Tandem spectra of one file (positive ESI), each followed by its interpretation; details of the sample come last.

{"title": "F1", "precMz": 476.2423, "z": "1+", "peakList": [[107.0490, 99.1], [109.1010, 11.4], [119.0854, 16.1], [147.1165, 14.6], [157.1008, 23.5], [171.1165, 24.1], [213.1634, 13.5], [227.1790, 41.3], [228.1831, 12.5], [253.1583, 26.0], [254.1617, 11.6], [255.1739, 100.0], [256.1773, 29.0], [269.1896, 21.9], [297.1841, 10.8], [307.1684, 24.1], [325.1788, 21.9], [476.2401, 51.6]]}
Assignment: The ion is C29H34NO5+. (p = 0.98). It comes off at 8.1 min.

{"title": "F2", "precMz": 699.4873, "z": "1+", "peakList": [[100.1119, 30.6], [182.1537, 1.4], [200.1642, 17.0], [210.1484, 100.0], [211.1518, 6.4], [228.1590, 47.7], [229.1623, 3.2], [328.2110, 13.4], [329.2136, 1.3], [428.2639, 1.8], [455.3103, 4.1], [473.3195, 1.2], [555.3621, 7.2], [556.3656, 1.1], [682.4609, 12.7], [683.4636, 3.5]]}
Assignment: Fragments: 228.1590 C12H22NO3+, 210.1484 C12H20NO2+. Putatively Enniatin A (C36H63N3O9, [M+NH4]+): CCC(C)C1C(=O)OC(C(C)C)C(=O)N(C)C(C(C)CC)C(=O)OC(C(C)C)C(=O)N(C)C(C(C)CC)C(=O)OC(C(C)C)C(=O)N1C Isomers are not excluded. Belongs to Organic acids and derivatives / Peptidomimetics. It comes off at 8.1 min.

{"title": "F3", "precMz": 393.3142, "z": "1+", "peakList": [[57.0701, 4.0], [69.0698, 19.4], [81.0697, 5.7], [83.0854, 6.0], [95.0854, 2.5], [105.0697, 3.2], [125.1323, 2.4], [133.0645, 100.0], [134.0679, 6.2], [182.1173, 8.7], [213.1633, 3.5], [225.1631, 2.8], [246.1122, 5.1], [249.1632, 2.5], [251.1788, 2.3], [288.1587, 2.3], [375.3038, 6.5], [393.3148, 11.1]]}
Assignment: Assigned ions: 375.3038 C28H39+, 133.0645 C9H9O+, 69.0698 C5H9+. Tentative composition C28H41O+. (p = 0.78). It comes off at 8.2 min.

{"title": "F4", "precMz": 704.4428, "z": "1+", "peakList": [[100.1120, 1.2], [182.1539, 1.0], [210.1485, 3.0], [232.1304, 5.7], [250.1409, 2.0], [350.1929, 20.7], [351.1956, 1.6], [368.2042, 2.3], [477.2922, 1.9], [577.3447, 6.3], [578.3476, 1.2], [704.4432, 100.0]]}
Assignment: Main product ions: 577.3447 C29H50N2NaO8+, 477.2922 C24H42N2NaO6+, 368.2042 C17H31NNaO6+, 250.1409 C12H21NNaO3+, 232.1304 C12H19NNaO2+, 210.1485 C12H20NO2+. Neutral formula C36H63N3O9 ([M+Na]+); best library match Enniatin A, SMILES CC(C)C1OC(=O)C(C(C)CC)N(C)C(=O)C(C(C)C)OC(=O)C(C(C)CC)N(C)C(=O)C(C(C)C)OC(=O)C(C(C)CC)N(C)C1=O. Stereochemistry is not determined. It comes off at 8.2 min.

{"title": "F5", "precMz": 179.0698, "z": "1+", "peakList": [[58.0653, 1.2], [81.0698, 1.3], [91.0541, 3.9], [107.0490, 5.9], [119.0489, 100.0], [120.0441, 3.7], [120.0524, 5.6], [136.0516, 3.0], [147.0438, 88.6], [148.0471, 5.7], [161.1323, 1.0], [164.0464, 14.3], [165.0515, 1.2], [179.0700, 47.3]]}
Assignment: Peaks explained: 147.0438 C9H7O2+, 119.0489 C8H7O+, 107.0490 C7H7O+. The ion is C10H11O3+. Class: Cinnamic acids and derivatives. (p = 1.00). It comes off at 8.2 min.

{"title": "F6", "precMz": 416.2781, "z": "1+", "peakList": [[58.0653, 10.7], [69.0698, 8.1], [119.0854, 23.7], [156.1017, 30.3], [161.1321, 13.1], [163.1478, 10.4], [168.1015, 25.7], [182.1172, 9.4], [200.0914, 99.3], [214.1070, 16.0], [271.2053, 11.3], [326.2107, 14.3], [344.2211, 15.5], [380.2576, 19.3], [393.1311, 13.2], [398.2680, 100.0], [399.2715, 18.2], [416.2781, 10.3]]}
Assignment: Main product ions: 398.2680 C25H36NO3+, 200.0914 C9H14NO4+. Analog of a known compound (CCC(C)c1c(O)c(C(=O)C2C3C(C)CC(C)CC3C=CC2C2(C)OC2C)c(O)n1C); mass difference -14.0157, -CH2. Likely C25H37NO4, observed as [M+H]+. Likely change: one CH2 fewer (demethylated form or lower homolog). The formula is firmer than the structure. It comes off at 8.2 min.

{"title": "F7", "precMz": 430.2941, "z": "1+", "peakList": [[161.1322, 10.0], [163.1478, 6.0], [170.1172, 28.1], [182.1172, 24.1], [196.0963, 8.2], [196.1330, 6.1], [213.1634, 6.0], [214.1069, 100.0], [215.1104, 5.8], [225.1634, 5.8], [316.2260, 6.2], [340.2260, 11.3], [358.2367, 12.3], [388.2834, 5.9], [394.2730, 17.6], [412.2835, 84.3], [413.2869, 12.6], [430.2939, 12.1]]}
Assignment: The precursor loses H2O (water) to 412.2835. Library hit: CCC(C)c1c(O)c(C(=O)C2C3C(C)CC(C)CC3C=CC2C2(C)OC2C)c(O)n1C; C26H39NO4; [M+H]+. It comes off at 8.2 min.

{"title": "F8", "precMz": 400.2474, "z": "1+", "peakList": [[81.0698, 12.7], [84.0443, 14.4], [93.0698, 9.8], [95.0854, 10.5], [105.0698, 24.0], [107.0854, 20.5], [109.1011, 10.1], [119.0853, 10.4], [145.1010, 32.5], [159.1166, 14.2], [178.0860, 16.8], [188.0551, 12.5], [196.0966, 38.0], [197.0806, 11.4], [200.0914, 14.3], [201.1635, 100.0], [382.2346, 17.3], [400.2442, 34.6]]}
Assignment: Fragments: 201.1635 C15H21+, 196.0966 C10H14NO3+, 145.1010 C11H13+, 105.0698 C8H9+. Tentative: Altersetin (C24H33NO4, [M+H]+), CC=CC=CC1C=CC2CC(C)CCC2C1(C)C(O)=C1C(=O)C(C(C)O)N=C1O, or a close isomer. Ambiguous: CC=CC=CC1C=CC2CC(C)CCC2C1(C)C(=O)c1c(O)[nH]c(C(C)O)c1O fits too. Belongs to Organoheterocyclic compounds / Pyrrolines. It comes off at 8.2 min.

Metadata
Organism: Alternaria
Mass spectrometer: Q Exactive
Preparation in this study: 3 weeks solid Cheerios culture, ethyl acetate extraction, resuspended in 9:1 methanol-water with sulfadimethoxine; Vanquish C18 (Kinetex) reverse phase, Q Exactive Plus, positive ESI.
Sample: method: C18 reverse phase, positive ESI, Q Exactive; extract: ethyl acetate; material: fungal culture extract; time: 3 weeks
Study: Chemical and Genetic Fungal Diversity
Tags: LCMS, ALTERNARIA
